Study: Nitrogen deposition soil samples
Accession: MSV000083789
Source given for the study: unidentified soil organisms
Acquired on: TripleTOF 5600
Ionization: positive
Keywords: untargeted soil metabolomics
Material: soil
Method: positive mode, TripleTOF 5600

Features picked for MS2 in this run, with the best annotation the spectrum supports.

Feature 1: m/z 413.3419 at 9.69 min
413.3400	100	C28H45O2+ precursor
107.0853	12	C8H11+
395.3304	11	C28H43O+
289.2535	8	C20H33O+
135.1172	8	C10H15+
149.1301	6
121.1001	6	C9H13+
95.0855	5	C7H11+
81.0718	5
173.0935	5
137.0613	4
191.1092	4
275.2785	4
145.1048	4
187.1486	4	C14H19+
135.0815	4	C9H11O+
315.2266	4
205.1965	4	C15H25+
Call: The ion is C28H45O2+.
Structure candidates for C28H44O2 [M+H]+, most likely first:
1alpha-hydroxyvitamin D2, C=C1C(=CC=C2CCCC3(C)C2CCC3C(C)C=CC(C)C(C)C)CC(O)CC1O 46%
25-hydroxyvitamin D2, C=C1CCC(O)CC1=CC=C1CCCC2(C)C1CCC2C(C)C=CC(C)C(C)(C)O 11%
not listed 43%

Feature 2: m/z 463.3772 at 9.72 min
381.3517	100	C28H45+
427.3537	95	C29H47O2+
399.3634	55	C28H47O+
445.3665	54	C29H49O3+
409.3415	37
445.4000	19
219.1299	19
233.2296	17
95.0867	16	C7H11+
161.1327	13	C12H17+
119.0868	12	C9H11+
191.1109	10
241.1988	10
173.1321	10	C13H17+
145.0982	9
109.1047	9
137.1324	9	C10H17+
235.2439	8	C17H31+
Call: The ion is C29H51O4+.

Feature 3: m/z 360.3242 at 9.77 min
360.3243	100	C24H42NO+ precursor
276.2325	16	C18H30NO+
318.2737	11
94.0664	7	C6H8N+
276.2539	4
Call: Likely formula C24H41NO ([M+H]+, ion C24H42NO+).
Structure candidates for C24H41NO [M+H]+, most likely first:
CCCCCCCCCCCC(=O)Nc1c(C(C)C)cccc1C(C)C (in silico) 17%
not listed 83%
